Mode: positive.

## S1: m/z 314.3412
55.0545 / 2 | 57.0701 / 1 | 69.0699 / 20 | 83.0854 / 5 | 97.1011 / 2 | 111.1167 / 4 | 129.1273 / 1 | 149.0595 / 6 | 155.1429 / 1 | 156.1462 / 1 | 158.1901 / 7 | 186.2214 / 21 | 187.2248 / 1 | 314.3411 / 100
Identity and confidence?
Tentative composition C20H44NO+. Eluted at 342 s.
Fragment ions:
314.3411 C20H44NO+ (precursor)
186.2214 C12H28N+
158.1901 C10H24N+
155.1429 C10H19O+
129.1273 C8H17O+
111.1167 C8H15+
97.1011 C7H13+
83.0854 C6H11+
69.0699 C5H9+
57.0701 C4H9+
55.0545 C4H7+

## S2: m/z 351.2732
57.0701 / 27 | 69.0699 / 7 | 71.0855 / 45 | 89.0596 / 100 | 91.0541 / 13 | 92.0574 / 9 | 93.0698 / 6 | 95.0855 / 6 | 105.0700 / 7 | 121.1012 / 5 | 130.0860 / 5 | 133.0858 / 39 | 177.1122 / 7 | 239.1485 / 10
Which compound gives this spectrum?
C18H39O6+; most likely C18H38O6 as [M+H]+. No structure assigned. Likely class: Organooxygen compounds. Eluted at 344 s.
Chance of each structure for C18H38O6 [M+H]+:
50% 3,6,9,12,15-Pentaoxatricosan-1-ol, CCCCCCCCOCCOCCOCCOCCOCCO
4% CCCCCC(CC)OCCOCCOCCOCCOCCO
46% other
Fragment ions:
239.1485 C10H23O6+
177.1122 C8H17O4+
133.0858 C6H13O3+
121.1012 C9H13+
105.0700 C8H9+
95.0855 C7H11+
93.0698 C7H9+
91.0541 C7H7+
89.0596 C4H9O2+
71.0855 C5H11+
69.0699 C5H9+
57.0701 C4H9+

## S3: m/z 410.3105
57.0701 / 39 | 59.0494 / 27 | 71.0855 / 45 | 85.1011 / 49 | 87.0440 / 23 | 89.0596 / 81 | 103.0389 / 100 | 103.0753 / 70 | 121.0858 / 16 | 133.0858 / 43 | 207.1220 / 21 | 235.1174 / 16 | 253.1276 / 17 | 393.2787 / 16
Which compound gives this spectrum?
C20H44NO7+; most likely C20H40O7 as [M+NH4]+. No structure assigned. Eluted at 394 s.
Chance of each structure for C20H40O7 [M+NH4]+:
27% 2-[2-[2-[2-(2-decoxyethoxy)ethoxy]ethoxy]ethoxy]acetic acid, CCCCCCCCCCOCCOCCOCCOCCOCC(=O)O
73% other
Fragment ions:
253.1276 C10H21O7+
207.1220 C9H19O5+
133.0858 C6H13O3+
121.0858 C5H13O3+
103.0753 C5H11O2+
103.0389 C4H7O3+
89.0596 C4H9O2+
87.0440 C4H7O2+
85.1011 C6H13+
71.0855 C5H11+
59.0494 C3H7O+
57.0701 C4H9+

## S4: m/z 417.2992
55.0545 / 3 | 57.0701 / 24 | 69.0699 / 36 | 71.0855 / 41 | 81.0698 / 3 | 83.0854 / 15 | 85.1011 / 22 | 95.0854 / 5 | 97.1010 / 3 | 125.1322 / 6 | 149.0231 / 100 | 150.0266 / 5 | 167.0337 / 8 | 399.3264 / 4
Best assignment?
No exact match. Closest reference: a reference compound, C=CC(C)(C)OC(=O)CC(C)C1CCC2C3C(O)CC4CC(O)CCC4(C)C3CCC12C ([M+H]+ 447.3469), shifted by -30.0470 (-C2H6). That gives C26H40O4 ([M+H]+). The link is tentative. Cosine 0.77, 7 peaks. Eluted at 483 s.
Fragment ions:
167.0337 C8H7O4+
149.0231 C8H5O3+
85.1011 C6H13+
71.0855 C5H11+
69.0699 C5H9+
57.0701 C4H9+
55.0545 C4H7+

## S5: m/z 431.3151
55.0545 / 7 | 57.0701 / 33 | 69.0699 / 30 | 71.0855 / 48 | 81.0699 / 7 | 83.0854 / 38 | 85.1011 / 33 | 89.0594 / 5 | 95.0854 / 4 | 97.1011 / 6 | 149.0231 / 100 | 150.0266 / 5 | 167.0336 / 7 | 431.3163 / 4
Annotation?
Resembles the [M+H]+ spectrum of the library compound (C=CC(C)(C)OC(=O)CC(C)C1CCC2C3C(O)CC4CC(O)CCC4(C)C3CCC12C, m/z 447.3469); the precursor differs by -CH4. So [M+H]+ of C27H42O4. The formula is firmer than the structure. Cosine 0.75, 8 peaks. Eluted at 503 s.
Fragment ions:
431.3163 C27H43O4+ (precursor)
167.0336 C8H7O4+
149.0231 C8H5O3+
85.1011 C6H13+
83.0854 C6H11+
71.0855 C5H11+
69.0699 C5H9+
57.0701 C4H9+
55.0545 C4H7+

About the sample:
Source given for the study: built environment
MS platform: Q Exactive
Preparation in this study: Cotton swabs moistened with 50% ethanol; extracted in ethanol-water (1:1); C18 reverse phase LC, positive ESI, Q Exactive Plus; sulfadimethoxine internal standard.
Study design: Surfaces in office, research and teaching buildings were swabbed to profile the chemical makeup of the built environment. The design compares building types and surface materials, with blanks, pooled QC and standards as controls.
Extract: 50% ethanol
Surface location: freezer_room_floor
Material: cloth surface swab
Method: C18 positive ESI Q Exactive Plus
Setting: research building
Title: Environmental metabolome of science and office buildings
